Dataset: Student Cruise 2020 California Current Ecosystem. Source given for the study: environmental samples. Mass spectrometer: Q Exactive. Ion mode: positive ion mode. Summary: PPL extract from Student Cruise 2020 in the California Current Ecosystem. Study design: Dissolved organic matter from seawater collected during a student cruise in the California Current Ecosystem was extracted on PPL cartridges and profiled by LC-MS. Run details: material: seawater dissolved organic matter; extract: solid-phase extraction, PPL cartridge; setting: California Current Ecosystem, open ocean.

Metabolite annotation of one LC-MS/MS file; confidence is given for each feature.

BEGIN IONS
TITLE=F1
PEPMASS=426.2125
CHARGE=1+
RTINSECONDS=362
391.1751 100 C21H27O7+ (H2O + NH3 lost)
409.1929 61
373.1644 59
345.1700 52 C20H25O5+ (CH7NO3 lost)
377.1614 46 C20H25O7+ (CH7NO lost)
359.1492 44 C20H23O6+ (CH9NO2 lost)
331.1543 44 C19H23O5+ (C2H9NO3 lost)
313.1432 43
114.0918 37
409.1465 34
327.1592 34 C20H23O4+ (CH9NO4 lost)
391.1363 33
363.1807 32 C20H27O6+ (CH5NO2 lost)
285.1483 29
341.1386 27 C20H21O5+ (CH11NO3 lost)
267.1383 24 C18H19O2+ (C3H13NO6 lost)
271.1329 24
299.1649 24 C19H23O3+ (C2H9NO5 lost)
END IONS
Ion formula C21H32NO8+; adduct and structure open. Confidence 1.00.

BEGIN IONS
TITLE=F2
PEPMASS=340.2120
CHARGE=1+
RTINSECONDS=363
322.2022 100 C18H28NO4+ (H2O lost)
323.1494 54
305.1388 43
304.1916 22 C18H26NO3+ (2 H2O lost)
277.1437 19 C16H21O4+ (C2H9NO lost)
80.0501 18 C5H6N+
91.0548 16 C7H7+
305.1747 16 C18H25O4+ (H2O + NH3 lost)
259.1335 15 C16H19O3+ (C2H11NO2 lost)
105.0703 13 C8H9+
131.0858 13 C10H11+
119.0859 13 C9H11+
286.1805 13 C18H24NO2+ (3 H2O lost)
287.1283 12
340.2113 12 C18H30NO5+ precursor
217.1226 12
93.0704 11 C7H9+
245.1175 11 C15H17O3+ (C3H13NO2 lost)
END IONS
Ion formula C18H30NO5+; adduct and structure open. Confidence 0.99.

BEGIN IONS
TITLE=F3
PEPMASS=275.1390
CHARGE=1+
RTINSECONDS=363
275.1392 100 C15H19N2O3+ precursor
247.1443 22 C14H19N2O2+ (CO lost)
258.1126 15 C15H16NO3+ (NH3 lost)
202.0863 13 C12H12NO2+ (C3H7NO lost)
230.1177 10 C14H16NO2+ (CH3NO lost)
130.0654 5 C9H8N+ (C6H11NO3 lost)
95.0497 5 C6H7O+ (C9H12N2O2 lost)
188.1072 4 C12H14NO+ (C3H5NO2 lost)
257.1277 3
216.1023 2 C13H14NO2+ (C2H5NO lost)
202.1236 2 C13H16NO+ (C2H3NO2 lost)
119.0860 2 C9H11+ (C6H8N2O3 lost)
159.1169 2 C12H15+ (C3H4N2O3 lost)
174.0913 2 C11H12NO+ (C4H7NO2 lost)
164.0706 2 C9H10NO2+ (C6H9NO lost)
129.0911 2 C7H13O2+ (C8H6N2O lost)
93.0706 2 C7H9+ (C8H10N2O3 lost)
204.1384 2 C13H18NO+ (C2HNO2 lost)
END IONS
Ion C15H19N2O3+, likely [M+H]+ of C15H18N2O3; structure open. Confidence 0.85.

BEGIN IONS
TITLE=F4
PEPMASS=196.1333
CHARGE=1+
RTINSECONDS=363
178.1227 100 C11H16NO+ (H2O lost)
196.1333 90 C11H18NO2+ precursor
150.0914 14 C9H12NO+ (C2H6O lost)
147.0556 5
164.1070 5 C10H14NO+ (CH4O lost)
136.0752 4
107.0858 3
122.0965 3
164.0698 3
128.1187 3
133.0653 3
150.1277 3
138.0910 3
105.0700 3
152.1071 2
109.1015 2
168.0479 2
95.0859 2
END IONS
Ion formula C11H18NO2+; adduct and structure open. Confidence 1.00.

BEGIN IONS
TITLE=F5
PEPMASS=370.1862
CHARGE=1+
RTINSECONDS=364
335.1490 100 C18H23O6+ (H2O + NH3 lost)
353.1596 81 C18H25O7+ (NH3 lost)
307.1533 45
289.1440 45 C17H21O4+ (CH7NO3 lost)
317.1385 41 C18H21O5+ (2 H2O + NH3 lost)
275.1281 39 C16H19O4+ (C2H9NO3 lost)
321.1337 35 C17H21O6+ (CH7NO lost)
335.1859 33
317.1748 28
370.1899 26 C18H28NO7+ precursor
229.1229 25 C15H17O2+ (C3H11NO5 lost)
293.1389 24 C16H21O5+ (C2H7NO2 lost)
243.1381 22 C16H19O2+ (C2H9NO5 lost)
247.1326 21
257.1172 21 C16H17O3+ (C2H11NO4 lost)
303.1233 20 C17H19O5+ (CH9NO2 lost)
215.1071 19
261.1487 18 C16H21O3+ (C2H7NO4 lost)
END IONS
Ion C18H28NO7+, likely [M+NH4]+ of C18H24O7; structure open. Confidence 0.98.

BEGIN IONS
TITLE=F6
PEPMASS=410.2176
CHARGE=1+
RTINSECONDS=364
111.0809 100 C7H11O+
243.1220 27
392.2169 24
375.1815 18 C21H27O6+ (H2O + NH3 lost)
393.1542 16
375.1431 13
357.1700 10 C21H25O5+ (2 H2O + NH3 lost)
393.1927 10 C21H29O7+ (NH3 lost)
329.1757 8 C20H25O4+ (CH7NO3 lost)
347.1495 8 C19H23O6+ (C2H9NO lost)
127.0757 7 C7H11O2+
329.1385 7 C19H21O5+ (C2H11NO2 lost)
297.1489 6 C19H21O3+ (C2H11NO4 lost)
275.9882 6
97.0289 6 C5H5O2+
301.1436 6 C18H21O4+ (C3H11NO3 lost)
315.1599 5 C19H23O4+ (C2H9NO3 lost)
255.1380 5
END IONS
Ion C21H32NO7+, likely [M+NH4]+ of C21H28O7; structure open. Confidence 0.98.

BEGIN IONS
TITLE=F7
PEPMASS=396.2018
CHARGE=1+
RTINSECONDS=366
361.1648 100 C20H25O6+ (H2O + NH3 lost)
379.1758 99 C20H27O7+ (NH3 lost)
343.1542 54 C20H23O5+ (2 H2O + NH3 lost)
315.1593 48 C19H23O4+ (CH7NO3 lost)
333.1703 38 C19H25O5+ (CH5NO2 lost)
301.1436 35 C18H21O4+ (C2H9NO3 lost)
347.1498 32 C19H23O6+ (CH7NO lost)
379.1369 30
396.2055 29 C20H30NO7+ precursor
361.1270 25
329.1386 24 C19H21O5+ (CH9NO2 lost)
283.1330 23 C18H19O3+ (C2H11NO4 lost)
297.1487 22 C19H21O3+ (CH9NO4 lost)
255.1379 22 C17H19O2+ (C3H11NO5 lost)
319.1545 20 C18H23O5+ (C2H7NO2 lost)
241.1221 19
269.1530 19
333.1324 17
END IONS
Ion C20H30NO7+, likely [M+NH4]+ of C20H26O7; structure open. Confidence 0.98.

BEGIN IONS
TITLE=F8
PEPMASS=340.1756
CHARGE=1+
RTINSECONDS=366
323.1490 100 C17H23O6+ (NH3 lost)
305.1384 90 C17H21O5+ (H2O + NH3 lost)
207.1018 42 C12H15O3+ (C5H11NO3 lost)
277.1441 40 C16H21O4+ (CH5NO2 lost)
305.1745 38
131.0706 36 C6H11O3+
291.1230 30 C16H19O5+ (CH7NO lost)
245.1174 30 C15H17O3+ (C2H9NO3 lost)
259.1333 28 C16H19O3+ (CH7NO3 lost)
287.1281 25 C17H19O4+ (2 H2O + NH3 lost)
217.1223 24 C14H17O2+ (C3H9NO4 lost)
323.1854 23
273.1126 23 C16H17O4+ (CH9NO2 lost)
287.1641 22
231.1382 21 C15H19O2+ (C2H7NO4 lost)
263.1281 21 C15H19O4+ (C2H7NO2 lost)
171.1170 16 C13H15+ (C4H11NO6 lost)
203.1072 16 C13H15O2+ (C4H11NO4 lost)
END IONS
Ion C17H26NO6+, likely [M+NH4]+ of C17H22O6; structure open. Confidence 0.95.
